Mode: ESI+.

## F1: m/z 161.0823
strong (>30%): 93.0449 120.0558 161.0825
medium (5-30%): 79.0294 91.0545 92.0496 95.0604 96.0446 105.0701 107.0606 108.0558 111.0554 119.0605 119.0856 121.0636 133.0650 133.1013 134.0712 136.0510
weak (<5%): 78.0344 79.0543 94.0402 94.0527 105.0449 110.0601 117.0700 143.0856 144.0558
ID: The ion is C8H9N4+. Elutes at 0.2 min.
Peak formulas, by exact mass: 79.0294 C4H3N2+ (C4H6N2 lost); 92.0496 C6H6N+ (C2H3N3 lost); 93.0449 C5H5N2+ (C3H4N2 lost); 95.0604 C5H7N2+ (C3H2N2 lost); 107.0606 C6H7N2+ (C2H2N2 lost); 108.0558 C5H6N3+ (C3H3N lost); 119.0605 C7H7N2+ (CH2N2 lost); 120.0558 C6H6N3+ (C2H3N lost); 121.0636 C6H7N3+•; 134.0712 C7H8N3+ (HCN lost); 161.0825 C8H9N4+ (precursor)

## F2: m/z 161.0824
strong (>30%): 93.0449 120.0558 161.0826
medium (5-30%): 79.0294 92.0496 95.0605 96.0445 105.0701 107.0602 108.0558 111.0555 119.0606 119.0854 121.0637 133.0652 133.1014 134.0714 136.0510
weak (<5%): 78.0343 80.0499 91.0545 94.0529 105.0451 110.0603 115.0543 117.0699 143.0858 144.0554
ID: The ion is C8H9N4+. Elutes at 0.2 min.
Peak formulas, by exact mass: 79.0294 C4H3N2+ (C4H6N2 lost); 92.0496 C6H6N+ (C2H3N3 lost); 93.0449 C5H5N2+ (C3H4N2 lost); 95.0605 C5H7N2+ (C3H2N2 lost); 107.0602 C6H7N2+ (C2H2N2 lost); 108.0558 C5H6N3+ (C3H3N lost); 119.0606 C7H7N2+ (CH2N2 lost); 120.0558 C6H6N3+ (C2H3N lost); 121.0637 C6H7N3+•; 134.0714 C7H8N3+ (HCN lost); 161.0826 C8H9N4+ (precursor)

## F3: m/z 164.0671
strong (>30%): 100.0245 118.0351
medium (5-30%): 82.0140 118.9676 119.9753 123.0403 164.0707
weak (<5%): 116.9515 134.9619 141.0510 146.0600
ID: No annotation. Elutes at 0.6 min.

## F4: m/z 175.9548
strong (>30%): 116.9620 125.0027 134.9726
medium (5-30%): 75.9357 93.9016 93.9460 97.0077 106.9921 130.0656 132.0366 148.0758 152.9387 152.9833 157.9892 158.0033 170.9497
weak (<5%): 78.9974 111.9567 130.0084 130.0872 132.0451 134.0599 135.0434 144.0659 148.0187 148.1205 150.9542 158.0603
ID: Unassigned. Elutes at 0.6 min.

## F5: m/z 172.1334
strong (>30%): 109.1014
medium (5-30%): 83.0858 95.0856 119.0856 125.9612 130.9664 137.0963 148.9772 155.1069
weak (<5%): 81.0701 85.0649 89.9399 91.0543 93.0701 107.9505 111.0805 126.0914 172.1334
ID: Ion C9H18NO2+, likely [M+NH4]+ of C9H14O2; structure open. Elutes at 3.9 min.
Peak formulas, by exact mass: 81.0701 C6H9+ (C3H9NO2 lost); 83.0858 C6H11+ (C3H7NO2 lost); 95.0856 C7H11+ (C2H7NO2 lost); 109.1014 C8H13+ (CH5NO2 lost); 119.0856 C9H11+ (2 H2O + NH3 lost); 137.0963 C9H13O+ (H2O + NH3 lost); 155.1069 C9H15O2+ (NH3 lost); 172.1334 C9H18NO2+ (precursor)

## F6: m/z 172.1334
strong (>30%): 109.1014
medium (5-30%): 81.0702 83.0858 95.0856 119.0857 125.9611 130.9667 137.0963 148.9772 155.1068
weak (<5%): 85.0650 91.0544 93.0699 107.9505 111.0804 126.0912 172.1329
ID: The ion is C9H18NO2+. Elutes at 4.3 min.
Peak formulas, by exact mass: 81.0702 C6H9+ (C3H9NO2 lost); 83.0858 C6H11+ (C3H7NO2 lost); 95.0856 C7H11+ (C2H7NO2 lost); 109.1014 C8H13+ (CH5NO2 lost); 111.0804 C7H11O+ (C2H7NO lost); 119.0857 C9H11+ (2 H2O + NH3 lost); 137.0963 C9H13O+ (H2O + NH3 lost); 155.1068 C9H15O2+ (NH3 lost); 172.1329 C9H18NO2+ (precursor)

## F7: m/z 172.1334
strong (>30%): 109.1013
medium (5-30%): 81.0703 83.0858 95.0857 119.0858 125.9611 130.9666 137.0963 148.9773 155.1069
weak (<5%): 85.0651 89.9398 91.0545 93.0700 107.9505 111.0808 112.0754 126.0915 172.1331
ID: Ion C9H18NO2+, likely [M+NH4]+ of C9H14O2; structure open. Elutes at 4.4 min.
Peak formulas, by exact mass: 81.0703 C6H9+ (C3H9NO2 lost); 83.0858 C6H11+ (C3H7NO2 lost); 95.0857 C7H11+ (C2H7NO2 lost); 109.1013 C8H13+ (CH5NO2 lost); 111.0808 C7H11O+ (C2H7NO lost); 119.0858 C9H11+ (2 H2O + NH3 lost); 137.0963 C9H13O+ (H2O + NH3 lost); 155.1069 C9H15O2+ (NH3 lost); 172.1331 C9H18NO2+ (precursor)

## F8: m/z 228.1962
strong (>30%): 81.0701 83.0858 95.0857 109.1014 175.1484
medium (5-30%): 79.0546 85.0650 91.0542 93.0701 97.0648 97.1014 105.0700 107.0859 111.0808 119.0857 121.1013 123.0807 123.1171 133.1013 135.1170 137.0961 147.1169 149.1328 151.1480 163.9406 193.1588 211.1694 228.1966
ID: The ion is C13H26NO2+. Elutes at 8.2 min.
Peak formulas, by exact mass: 79.0546 C6H7+ (C7H19NO2 lost); 81.0701 C6H9+ (C7H17NO2 lost); 83.0858 C6H11+ (C7H15NO2 lost); 85.0650 C5H9O+ (C8H17NO lost); 91.0542 C7H7+ (C6H19NO2 lost); 93.0701 C7H9+ (C6H17NO2 lost); 95.0857 C7H11+ (C6H15NO2 lost); 97.0648 C6H9O+ (C7H17NO lost); 97.1014 C7H13+ (C6H13NO2 lost); 105.0700 C8H9+ (C5H17NO2 lost); 107.0859 C8H11+ (C5H15NO2 lost); 109.1014 C8H13+ (C5H13NO2 lost); 111.0808 C7H11O+ (C6H15NO lost); 119.0857 C9H11+ (C4H15NO2 lost); 121.1013 C9H13+ (C4H13NO2 lost); 123.0807 C8H11O+ (C5H15NO lost); 123.1171 C9H15+ (C4H11NO2 lost); 133.1013 C10H13+ (C3H13NO2 lost); 135.1170 C10H15+ (C3H11NO2 lost); 147.1169 C11H15+ (C2H11NO2 lost); 149.1328 C11H17+ (C2H9NO2 lost); 151.1480 C11H19+ (C2H7NO2 lost); 175.1484 C13H19+ (2 H2O + NH3 lost); 193.1588 C13H21O+ (H2O + NH3 lost); 211.1694 C13H23O2+ (NH3 lost); 228.1966 C13H26NO2+ (precursor)

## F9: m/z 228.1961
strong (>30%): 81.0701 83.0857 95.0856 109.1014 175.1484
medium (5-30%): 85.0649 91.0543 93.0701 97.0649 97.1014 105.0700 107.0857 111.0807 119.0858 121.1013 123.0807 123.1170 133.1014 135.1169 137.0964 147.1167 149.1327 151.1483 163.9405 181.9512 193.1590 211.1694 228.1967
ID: The ion is C13H26NO2+. Elutes at 8.3 min.
Peak formulas, by exact mass: 81.0701 C6H9+ (C7H17NO2 lost); 83.0857 C6H11+ (C7H15NO2 lost); 85.0649 C5H9O+ (C8H17NO lost); 91.0543 C7H7+ (C6H19NO2 lost); 93.0701 C7H9+ (C6H17NO2 lost); 95.0856 C7H11+ (C6H15NO2 lost); 97.0649 C6H9O+ (C7H17NO lost); 97.1014 C7H13+ (C6H13NO2 lost); 105.0700 C8H9+ (C5H17NO2 lost); 107.0857 C8H11+ (C5H15NO2 lost); 109.1014 C8H13+ (C5H13NO2 lost); 111.0807 C7H11O+ (C6H15NO lost); 119.0858 C9H11+ (C4H15NO2 lost); 121.1013 C9H13+ (C4H13NO2 lost); 123.0807 C8H11O+ (C5H15NO lost); 123.1170 C9H15+ (C4H11NO2 lost); 133.1014 C10H13+ (C3H13NO2 lost); 135.1169 C10H15+ (C3H11NO2 lost); 147.1167 C11H15+ (C2H11NO2 lost); 149.1327 C11H17+ (C2H9NO2 lost); 151.1483 C11H19+ (C2H7NO2 lost); 175.1484 C13H19+ (2 H2O + NH3 lost); 193.1590 C13H21O+ (H2O + NH3 lost); 211.1694 C13H23O2+ (NH3 lost); 228.1967 C13H26NO2+ (precursor)

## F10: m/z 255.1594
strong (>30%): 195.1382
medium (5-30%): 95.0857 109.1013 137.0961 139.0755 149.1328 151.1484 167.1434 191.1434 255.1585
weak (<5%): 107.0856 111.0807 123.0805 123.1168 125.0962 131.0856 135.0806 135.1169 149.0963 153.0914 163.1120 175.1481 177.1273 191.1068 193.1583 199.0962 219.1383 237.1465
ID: The ion is C14H23O4+. Elutes at 8.5 min.
Peak formulas, by exact mass: 95.0857 C7H11+ (C7H12O4 lost); 109.1013 C8H13+ (C6H10O4 lost); 125.0962 C8H13O+ (C6H10O3 lost); 135.0806 C9H11O+ (C5H12O3 lost); 137.0961 C9H13O+ (C5H10O3 lost); 139.0755 C8H11O2+ (C6H12O2 lost); 149.1328 C11H17+ (C3H6O4 lost); 151.1484 C11H19+ (C3H4O4 lost); 167.1434 C11H19O+ (C3H4O3 lost); 191.1434 C13H19O+ (CH2O2 + H2O lost); 195.1382 C12H19O2+ (C2H4O2 lost); 255.1585 C14H23O4+ (precursor)

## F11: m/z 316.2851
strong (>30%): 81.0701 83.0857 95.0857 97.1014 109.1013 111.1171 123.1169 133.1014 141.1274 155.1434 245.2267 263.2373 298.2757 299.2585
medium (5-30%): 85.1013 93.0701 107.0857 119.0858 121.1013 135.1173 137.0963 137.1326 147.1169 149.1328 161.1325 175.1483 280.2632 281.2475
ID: The ion is C18H38NO3+. Elutes at 9.5 min.
Peak formulas, by exact mass: 81.0701 C6H9+; 83.0857 C6H11+; 85.1013 C6H13+; 93.0701 C7H9+; 95.0857 C7H11+; 97.1014 C7H13+; 107.0857 C8H11+; 109.1013 C8H13+; 111.1171 C8H15+; 119.0858 C9H11+ (C9H27NO3 lost); 121.1013 C9H13+ (C9H25NO3 lost); 123.1169 C9H15+ (C9H23NO3 lost); 133.1014 C10H13+ (C8H25NO3 lost); 135.1173 C10H15+ (C8H23NO3 lost); 137.0963 C9H13O+ (C9H25NO2 lost); 137.1326 C10H17+ (C8H21NO3 lost); 141.1274 C9H17O+ (C9H21NO2 lost); 147.1169 C11H15+ (C7H23NO3 lost); 149.1328 C11H17+ (C7H21NO3 lost); 155.1434 C10H19O+ (C8H19NO2 lost); 161.1325 C12H17+ (C6H21NO3 lost); 245.2267 C18H29+ (H9NO3 lost); 263.2373 C18H31O+ (2 H2O + NH3 lost); 280.2632 C18H34NO+ (2 H2O lost); 281.2475 C18H33O2+ (H2O + NH3 lost); 299.2585 C18H35O3+ (NH3 lost)

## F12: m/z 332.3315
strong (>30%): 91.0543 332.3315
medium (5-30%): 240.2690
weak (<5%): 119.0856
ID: [M]+ of C23H42N: Benzyl-dimethyl-tetradecylammonium, CCCCCCCCCCCCCC[N+](C)(C)Cc1ccccc1, or an isomer much like it. Likely class: Benzene and substituted derivatives. Elutes at 9.5 min.
Candidates for C23H42N [M]+, with the chance of each: 0.98 Benzyl-dimethyl-tetradecylammonium, CCCCCCCCCCCCCC[N+](C)(C)Cc1ccccc1; 0.02 not listed
Peak formulas, by exact mass: 91.0543 C7H7+; 240.2690 C16H34N+ (C7H8 lost); 332.3315 C23H42N+ (precursor)

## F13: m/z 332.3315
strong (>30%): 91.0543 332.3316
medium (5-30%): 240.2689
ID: [M]+ of C23H42N: Benzyl-dimethyl-tetradecylammonium, CCCCCCCCCCCCCC[N+](C)(C)Cc1ccccc1, or an isomer much like it. Likely class: Benzene and substituted derivatives. Elutes at 9.6 min.
Candidates for C23H42N [M]+, with the chance of each: 0.99 Benzyl-dimethyl-tetradecylammonium, CCCCCCCCCCCCCC[N+](C)(C)Cc1ccccc1; 0.01 not listed
Peak formulas, by exact mass: 91.0543 C7H7+; 240.2689 C16H34N+ (C7H8 lost); 332.3316 C23H42N+ (precursor)

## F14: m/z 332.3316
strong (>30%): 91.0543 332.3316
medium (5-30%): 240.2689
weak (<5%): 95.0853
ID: The ion is C23H42N+. Elutes at 9.9 min.
Peak formulas, by exact mass: 91.0543 C7H7+; 240.2689 C16H34N+ (C7H8 lost); 332.3316 C23H42N+ (precursor)

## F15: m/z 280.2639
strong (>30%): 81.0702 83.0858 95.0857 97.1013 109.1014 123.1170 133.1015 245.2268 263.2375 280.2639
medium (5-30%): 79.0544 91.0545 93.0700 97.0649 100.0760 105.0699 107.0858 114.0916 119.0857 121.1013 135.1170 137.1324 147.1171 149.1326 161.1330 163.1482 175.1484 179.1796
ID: The ion is C18H34NO+. Elutes at 10.0 min.
Peak formulas, by exact mass: 79.0544 C6H7+; 81.0702 C6H9+ (C12H25NO lost); 83.0858 C6H11+ (C12H23NO lost); 91.0545 C7H7+ (C11H27NO lost); 93.0700 C7H9+ (C11H25NO lost); 95.0857 C7H11+ (C11H23NO lost); 97.0649 C6H9O+ (C12H25N lost); 97.1013 C7H13+ (C11H21NO lost); 100.0760 C5H10NO+ (C13H24 lost); 105.0699 C8H9+ (C10H25NO lost); 107.0858 C8H11+ (C10H23NO lost); 109.1014 C8H13+ (C10H21NO lost); 114.0916 C6H12NO+ (C12H22 lost); 119.0857 C9H11+ (C9H23NO lost); 121.1013 C9H13+ (C9H21NO lost); 123.1170 C9H15+ (C9H19NO lost); 133.1015 C10H13+ (C8H21NO lost); 135.1170 C10H15+ (C8H19NO lost); 137.1324 C10H17+ (C8H17NO lost); 147.1171 C11H15+ (C7H19NO lost); 149.1326 C11H17+ (C7H17NO lost); 163.1482 C12H19+ (C6H15NO lost); 179.1796 C13H23+ (C5H11NO lost); 245.2268 C18H29+ (H2O + NH3 lost); 263.2375 C18H31O+ (NH3 lost); 280.2639 C18H34NO+ (precursor)

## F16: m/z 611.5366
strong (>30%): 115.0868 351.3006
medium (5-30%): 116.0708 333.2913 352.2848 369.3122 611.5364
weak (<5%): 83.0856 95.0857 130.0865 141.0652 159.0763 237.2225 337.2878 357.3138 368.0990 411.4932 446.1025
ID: Ion C36H71N2O5+, likely [M+H]+ of C36H70N2O5; structure open. Elutes at 10.1 min.
Candidates for C36H70N2O5 [M+H]+, with the chance of each: 0.08 CCCCCCCCCCCCCC(CC(=O)NC(CCCN)C(=O)O)OC(=O)CCCCCCCCCCCC(C)C (in silico); 0.03 CCCCCCCCCCCCCCC(=O)OC(CCCCCCCCCCCCC)CC(=O)NC(CCCN)C(=O)O (in silico); 0.03 CC(C)CCCCCCCCCCCC(=O)OC(CCCCCCCCCCC(C)C)CC(=O)NC(CCCN)C(=O)O (in silico); 0.86 not listed
Peak formulas, by exact mass: 115.0868 C5H11N2O+; 116.0708 C5H10NO2+; 333.2913 C21H37N2O+; 351.3006 C21H39N2O2+; 352.2848 C21H38NO3+; 369.3122 C21H41N2O3+; 611.5364 C36H71N2O5+ (precursor)

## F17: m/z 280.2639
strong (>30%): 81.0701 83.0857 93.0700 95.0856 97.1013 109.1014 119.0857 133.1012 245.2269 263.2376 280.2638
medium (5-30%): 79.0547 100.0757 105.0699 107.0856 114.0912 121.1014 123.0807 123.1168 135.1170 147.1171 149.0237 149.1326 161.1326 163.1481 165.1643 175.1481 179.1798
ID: The ion is C18H34NO+. Elutes at 10.2 min.
Peak formulas, by exact mass: 79.0547 C6H7+; 81.0701 C6H9+ (C12H25NO lost); 83.0857 C6H11+ (C12H23NO lost); 93.0700 C7H9+ (C11H25NO lost); 95.0856 C7H11+ (C11H23NO lost); 97.1013 C7H13+ (C11H21NO lost); 100.0757 C5H10NO+ (C13H24 lost); 105.0699 C8H9+ (C10H25NO lost); 107.0856 C8H11+ (C10H23NO lost); 109.1014 C8H13+ (C10H21NO lost); 114.0912 C6H12NO+ (C12H22 lost); 119.0857 C9H11+ (C9H23NO lost); 121.1014 C9H13+ (C9H21NO lost); 123.0807 C8H11O+ (C10H23N lost); 123.1168 C9H15+ (C9H19NO lost); 133.1012 C10H13+ (C8H21NO lost); 135.1170 C10H15+ (C8H19NO lost); 147.1171 C11H15+ (C7H19NO lost); 149.1326 C11H17+ (C7H17NO lost); 163.1481 C12H19+ (C6H15NO lost); 165.1643 C12H21+ (C6H13NO lost); 179.1798 C13H23+ (C5H11NO lost); 245.2269 C18H29+ (H2O + NH3 lost); 263.2376 C18H31O+ (NH3 lost); 280.2638 C18H34NO+ (precursor)

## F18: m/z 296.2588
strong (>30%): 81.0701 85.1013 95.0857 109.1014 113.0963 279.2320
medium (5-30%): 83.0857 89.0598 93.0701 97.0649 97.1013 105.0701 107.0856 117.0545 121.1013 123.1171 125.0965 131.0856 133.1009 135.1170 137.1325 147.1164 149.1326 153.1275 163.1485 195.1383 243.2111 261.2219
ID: The ion is C18H34NO2+. Elutes at 10.2 min.
Peak formulas, by exact mass: 81.0701 C6H9+; 83.0857 C6H11+; 85.1013 C6H13+; 93.0701 C7H9+; 95.0857 C7H11+; 97.0649 C6H9O+ (C12H25NO lost); 97.1013 C7H13+ (C11H21NO2 lost); 105.0701 C8H9+ (C10H25NO2 lost); 107.0856 C8H11+ (C10H23NO2 lost); 109.1014 C8H13+ (C10H21NO2 lost); 113.0963 C7H13O+ (C11H21NO lost); 121.1013 C9H13+ (C9H21NO2 lost); 123.1171 C9H15+ (C9H19NO2 lost); 125.0965 C8H13O+ (C10H21NO lost); 131.0856 C10H11+ (C8H23NO2 lost); 133.1009 C10H13+ (C8H21NO2 lost); 135.1170 C10H15+ (C8H19NO2 lost); 137.1325 C10H17+ (C8H17NO2 lost); 147.1164 C11H15+ (C7H19NO2 lost); 149.1326 C11H17+ (C7H17NO2 lost); 153.1275 C10H17O+ (C8H17NO lost); 163.1485 C12H19+ (C6H15NO2 lost); 195.1383 C12H19O2+ (C6H15N lost); 243.2111 C18H27+ (2 H2O + NH3 lost); 261.2219 C18H29O+ (H2O + NH3 lost); 279.2320 C18H31O2+ (NH3 lost)

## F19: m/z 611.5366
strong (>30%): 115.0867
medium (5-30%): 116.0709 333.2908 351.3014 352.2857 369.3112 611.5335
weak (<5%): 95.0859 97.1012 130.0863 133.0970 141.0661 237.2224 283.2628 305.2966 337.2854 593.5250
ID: Ion C36H71N2O5+, likely [M+H]+ of C36H70N2O5; structure open. Likely class: Carboxylic acids and derivatives. Elutes at 10.2 min.
Candidates for C36H70N2O5 [M+H]+, with the chance of each: 0.08 CCCCCCCCCCCCCC(CC(=O)NC(CCCN)C(=O)O)OC(=O)CCCCCCCCCCCC(C)C (in silico); 0.03 CCCCCCCCCCCCCCC(=O)OC(CCCCCCCCCCCCC)CC(=O)NC(CCCN)C(=O)O (in silico); 0.03 CC(C)CCCCCCCCCCCC(=O)OC(CCCCCCCCCCC(C)C)CC(=O)NC(CCCN)C(=O)O (in silico); 0.86 not listed
Peak formulas, by exact mass: 115.0867 C5H11N2O+; 116.0709 C5H10NO2+; 237.2224 C16H29O+; 333.2908 C21H37N2O+; 351.3014 C21H39N2O2+; 352.2857 C21H38NO3+; 369.3112 C21H41N2O3+; 611.5335 C36H71N2O5+ (precursor)

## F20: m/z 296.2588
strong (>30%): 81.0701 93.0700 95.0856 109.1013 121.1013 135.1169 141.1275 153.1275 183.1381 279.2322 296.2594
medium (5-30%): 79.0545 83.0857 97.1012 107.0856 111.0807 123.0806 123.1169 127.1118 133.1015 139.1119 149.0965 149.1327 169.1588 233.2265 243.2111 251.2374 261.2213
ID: The ion is C18H34NO2+. Elutes at 10.3 min.
Peak formulas, by exact mass: 79.0545 C6H7+; 81.0701 C6H9+; 83.0857 C6H11+; 93.0700 C7H9+; 95.0856 C7H11+; 97.1012 C7H13+ (C11H21NO2 lost); 107.0856 C8H11+ (C10H23NO2 lost); 109.1013 C8H13+ (C10H21NO2 lost); 111.0807 C7H11O+ (C11H23NO lost); 121.1013 C9H13+ (C9H21NO2 lost); 123.0806 C8H11O+ (C10H23NO lost); 123.1169 C9H15+ (C9H19NO2 lost); 127.1118 C8H15O+ (C10H19NO lost); 133.1015 C10H13+ (C8H21NO2 lost); 135.1169 C10H15+ (C8H19NO2 lost); 139.1119 C9H15O+ (C9H19NO lost); 141.1275 C9H17O+ (C9H17NO lost); 149.0965 C10H13O+ (C8H21NO lost); 149.1327 C11H17+ (C7H17NO2 lost); 153.1275 C10H17O+ (C8H17NO lost); 169.1588 C11H21O+ (C7H13NO lost); 183.1381 C11H19O2+ (C7H15N lost); 233.2265 C17H29+ (CH5NO2 lost); 243.2111 C18H27+ (2 H2O + NH3 lost); 251.2374 C17H31O+ (CH3NO lost); 261.2213 C18H29O+ (H2O + NH3 lost); 279.2322 C18H31O2+ (NH3 lost); 296.2594 C18H34NO2+ (precursor)

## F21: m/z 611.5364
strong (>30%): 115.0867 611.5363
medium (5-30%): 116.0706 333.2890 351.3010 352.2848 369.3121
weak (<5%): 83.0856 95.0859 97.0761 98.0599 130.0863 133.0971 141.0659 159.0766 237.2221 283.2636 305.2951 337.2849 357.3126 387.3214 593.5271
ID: Ion C36H71N2O5+, likely [M+H]+ of C36H70N2O5; structure open. Likely class: Carboxylic acids and derivatives. Elutes at 10.3 min.
Candidates for C36H70N2O5 [M+H]+, with the chance of each: 0.08 CCCCCCCCCCCCCC(CC(=O)NC(CCCN)C(=O)O)OC(=O)CCCCCCCCCCCC(C)C (in silico); 0.03 CCCCCCCCCCCCCCC(=O)OC(CCCCCCCCCCCCC)CC(=O)NC(CCCN)C(=O)O (in silico); 0.03 CC(C)CCCCCCCCCCCC(=O)OC(CCCCCCCCCCC(C)C)CC(=O)NC(CCCN)C(=O)O (in silico); 0.86 not listed
Peak formulas, by exact mass: 115.0867 C5H11N2O+; 116.0706 C5H10NO2+; 351.3010 C21H39N2O2+; 352.2848 C21H38NO3+; 369.3121 C21H41N2O3+; 611.5363 C36H71N2O5+ (precursor)

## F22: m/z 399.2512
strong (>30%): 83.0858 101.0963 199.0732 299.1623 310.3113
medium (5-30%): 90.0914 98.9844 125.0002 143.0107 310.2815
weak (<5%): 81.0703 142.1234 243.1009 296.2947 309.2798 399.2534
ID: Tri(butoxyethyl)phosphate, CCCCOCCOP(=O)(OCCOCCCC)OCCOCCCC; C18H39O7P, [M+H]+. No standard was run. Likely class: Organic phosphoric acids and derivatives. Elutes at 10.4 min.
Candidates for C18H39O7P [M+H]+, with the chance of each: 0.91 Tri(butoxyethyl)phosphate, CCCCOCCOP(=O)(OCCOCCCC)OCCOCCCC; 0.09 not listed
Peak formulas, by exact mass: 83.0858 C6H11+; 98.9844 H4O4P+; 101.0963 C6H13O+ (piece *CCOCCCC); 125.0002 C2H6O4P+; 143.0107 C2H8O5P+; 199.0732 C6H16O5P+; 299.1623 C12H28O6P+ (piece *OP(=O)(OCCOCCCC)OCCOCCCC); 399.2534 C18H40O7P+ (precursor)

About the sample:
MS platform: Q Exactive
Run type: blank
Data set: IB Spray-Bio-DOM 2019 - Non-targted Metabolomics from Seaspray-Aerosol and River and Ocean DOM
